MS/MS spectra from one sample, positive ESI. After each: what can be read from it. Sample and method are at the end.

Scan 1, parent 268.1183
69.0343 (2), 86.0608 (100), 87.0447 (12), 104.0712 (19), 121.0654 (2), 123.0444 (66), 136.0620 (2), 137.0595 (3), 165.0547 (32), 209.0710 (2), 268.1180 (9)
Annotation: Composition C13H18NO5+; not identified further. (p = 1.00). Collision energy 27.5.
Peak assignments: m/z 86.0608 C4H8NO+ (loss of C9H10O4) | m/z 87.0447 C4H7O2+ (loss of C9H11NO3) | m/z 104.0712 C4H10NO2+ (loss of C9H8O3) | m/z 123.0444 C7H7O2+ (loss of C6H11NO3) | m/z 165.0547 C9H9O3+ (loss of C4H9NO2) | m/z 268.1180 C13H18NO5+ precursor

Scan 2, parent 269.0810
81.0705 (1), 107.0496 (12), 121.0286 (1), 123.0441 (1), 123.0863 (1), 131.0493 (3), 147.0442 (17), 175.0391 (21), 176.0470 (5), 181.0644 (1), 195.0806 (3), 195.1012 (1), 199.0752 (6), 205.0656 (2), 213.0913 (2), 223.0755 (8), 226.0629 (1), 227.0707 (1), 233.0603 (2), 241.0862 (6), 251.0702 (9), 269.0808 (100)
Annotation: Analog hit: Brazilein | O=C1C=CC2=C3c4cc(O)c(O)cc4CC3(O)COC2=C1 | [M+H]+ | delta -15.9949 | -O. Likely C16H12O4, observed as [M+H]+. Probably one oxygen fewer (a deoxy form); the site is not known. The scaffold is a hypothesis. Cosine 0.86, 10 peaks. Collision energy 27.5.
Peak assignments: m/z 107.0496 C7H7O+ (loss of C9H6O3) | m/z 123.0441 C7H7O2+ (loss of C9H6O2) | m/z 131.0493 C9H7O+ (loss of C7H6O3) | m/z 147.0442 C9H7O2+ (loss of C7H6O2) | m/z 175.0391 C10H7O3+ (loss of C6H6O) | m/z 176.0470 C10H8O3+• | m/z 195.0806 C14H11O+ (loss of C2H2O3) | m/z 199.0752 C13H11O2+ (loss of C3H2O2) | m/z 205.0656 C15H9O+ (loss of CH2O2 + H2O) | m/z 223.0755 C15H11O2+ (loss of CH2O2) | m/z 241.0862 C15H13O3+ (loss of CO) | m/z 251.0702 C16H11O3+ (loss of H2O) | m/z 269.0808 C16H13O4+ precursor

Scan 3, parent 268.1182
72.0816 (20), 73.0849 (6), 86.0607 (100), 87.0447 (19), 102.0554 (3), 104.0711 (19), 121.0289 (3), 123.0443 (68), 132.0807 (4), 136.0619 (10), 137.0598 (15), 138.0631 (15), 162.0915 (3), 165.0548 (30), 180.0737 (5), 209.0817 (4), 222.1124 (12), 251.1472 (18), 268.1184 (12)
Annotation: C13H18NO5+; most likely C13H17NO5 as [M+H]+. No structure assigned. (p = 0.95). Collision energy 27.5.
Candidates for C13H17NO5 [M+H]+, with the chance of each: O=C(O)CCCNC(=O)CCc1ccc(O)c(O)c1 (in silico), p=0.22 | none of these, p=0.78
Peak assignments: m/z 72.0816 C4H10N+ (loss of C9H8O5) | m/z 86.0607 C4H8NO+ (loss of C9H10O4) | m/z 87.0447 C4H7O2+ (loss of C9H11NO3) | m/z 104.0711 C4H10NO2+ (loss of C9H8O3) | m/z 123.0443 C7H7O2+ (loss of C6H11NO3) | m/z 137.0598 C8H9O2+ (loss of C5H9NO3) | m/z 165.0548 C9H9O3+ (loss of C4H9NO2) | m/z 209.0817 C11H13O4+ (loss of C2H5NO) | m/z 222.1124 C12H16NO3+ (loss of CH2O2) | m/z 268.1184 C13H18NO5+ precursor

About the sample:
Study organism: Selaginella moellendorffii
MS platform: Q Exactive
Title: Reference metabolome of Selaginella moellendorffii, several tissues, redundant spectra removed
